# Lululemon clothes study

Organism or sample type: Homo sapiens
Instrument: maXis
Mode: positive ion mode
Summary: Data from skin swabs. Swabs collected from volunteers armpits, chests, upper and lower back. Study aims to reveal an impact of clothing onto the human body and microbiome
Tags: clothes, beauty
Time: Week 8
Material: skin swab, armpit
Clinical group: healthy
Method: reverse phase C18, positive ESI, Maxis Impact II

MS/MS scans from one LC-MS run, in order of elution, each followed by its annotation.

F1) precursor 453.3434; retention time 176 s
87.055:1 C3H7N2O+
100.112:3 C6H14N+
103.038:1 C4H7O3+
182.130:1 C9H16N3O+
182.154:4 C11H20NO+
183.159:1
190.917:1
209.165:8 C12H21N2O+
210.149:10 C12H20NO2+
211.120:1 C9H15N4O2+
211.153:1
226.192:4 C12H24N3O+
227.176:1 C12H23N2O2+
228.156:1
308.268:1 C18H34N3O+
319.216:1
326.280:4 C18H36N3O2+
327.281:1
335.235:1 C19H31N2O3+
336.176:1
336.229:6 C18H30N3O3+
337.236:1
373.111:1
417.325:1 C24H41N4O2+
435.334:11 C24H43N4O3+
436.336:3
451.217:1
453.343:100 C24H45N4O4+ precursor
Composition C24H45N4O4+; not identified further. Confidence 0.99.

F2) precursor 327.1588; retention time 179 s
91.054:22 C7H7+
95.050:11 C6H7O+
103.057:13
121.065:11 C8H9O+
133.066:29 C9H9O+
134.072:14
137.060:57 C8H9O2+
138.061:13
147.065:11 C6H11O4+
147.087:15
151.076:19 C9H11O2+
157.083:12
158.998:11
161.084:11
163.077:69 C10H11O2+
165.090:11 C10H13O2+
175.080:27
183.102:11 C10H15O3+
187.073:17
229.071:11
263.112:13
291.162:12
295.132:50 C19H19O3+
301.131:42
309.101:12
311.194:12
325.205:12
327.161:100 C20H23O4+ precursor
Composition C20H23O4+; not identified further. Confidence 0.98.
Structure candidates for C20H26O6 [M+H-2H2O]+, most likely first: 0.30 Secoisolariciresinol, COc1cc(CC(CO)C(CO)Cc2ccc(O)c(OC)c2)ccc1O; 0.70 not listed

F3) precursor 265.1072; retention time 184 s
95.080:16
103.057:19
121.065:20 C8H9O+
123.045:21 C7H7O2+
133.062:20
149.101:21
157.068:17
160.052:20
162.105:20
167.107:35 C10H15O2+
173.059:100 C11H9O2+
189.051:17
189.089:16 C12H13O2+
189.125:22
190.064:30
195.115:21
205.086:83 C12H13O3+
206.128:17
209.116:31 C12H17O3+
217.085:47 C13H13O3+
219.101:19 C13H15O3+
229.142:17
231.051:17
235.096:51 C13H15O4+
235.146:18
246.112:16
249.156:18
265.107:64 C14H17O5+ precursor
Composition C14H17O5+; not identified further. Confidence 0.94.
Structure candidates for C14H16O5 [M+H]+, most likely first: 0.08 Scytalol D, COc1cc(O)c2c(c1)C(O)C(CC(C)=O)CC2=O; 0.04 2-(4,5,6-trimethoxy-1H-inden-1-yl)acetic acid, COc1cc2c(c(OC)c1OC)C=CC2CC(=O)O; 0.03 2-(4,5,7-trimethoxy-1H-inden-1-yl)acetic acid, COc1cc(OC)c2c(c1OC)C=CC2CC(=O)O; 0.85 not listed

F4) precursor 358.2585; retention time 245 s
81.072:3
85.028:8 C4H5O2+
95.086:10 C7H11+
96.091:3
96.108:5
122.066:3
137.133:16 C10H17+
138.136:3
141.051:3
144.103:6 C7H14NO2+
145.113:5
153.132:3
155.117:3
155.144:16 C10H19O+
156.133:3
163.077:4 C10H11O2+
236.079:3
243.104:4
245.104:3
249.187:3 C16H25O2+
273.185:3 C18H25O2+
294.177:3
296.155:3
299.185:6 C16H27O5+
300.195:4
328.127:3
356.180:3
358.260:100 C19H36NO5+ precursor
Level 3: CAR 12:1;O | C19H35NO5 | [M+H]+.

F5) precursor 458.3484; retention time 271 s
85.028:10 C4H5O2+
95.085:7 C7H11+
99.047:9
113.061:7 C6H9O2+
123.122:7
144.100:8 C7H14NO2+
151.071:7
155.112:7
158.971:8
159.101:8 C8H15O3+
163.077:7 C10H11O2+
210.159:6
211.069:6
219.151:8
232.123:8
238.154:8
238.228:8
246.127:9
252.131:6
268.177:7 C11H26NO6+
279.160:11
283.170:9
351.123:8
359.253:7
411.193:7
439.228:14
442.318:8 C24H44NO6+
458.346:100 C25H48NO6+ precursor
acylcarnitine; CAR 18:1;O2; C25H47NO6; [M+H]+.

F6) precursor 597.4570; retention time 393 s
97.101:2
101.096:7 C6H13O+
115.112:68 C7H15O+
116.115:5
117.091:14 C6H13O2+
159.139:3
173.154:100 C10H21O2+
174.156:11
175.133:11 C9H19O3+
191.165:4 C10H23O3+
231.196:29 C13H27O3+
232.197:5
233.174:7 C12H25O4+
249.204:4 C13H29O4+
251.188:3
289.239:6 C16H33O4+
291.218:3
309.225:2
347.281:3
367.271:3
597.457:14 C31H65O10+ precursor
Composition C31H65O10+; not identified further. Likely class: Organooxygen compounds. Confidence 0.92.
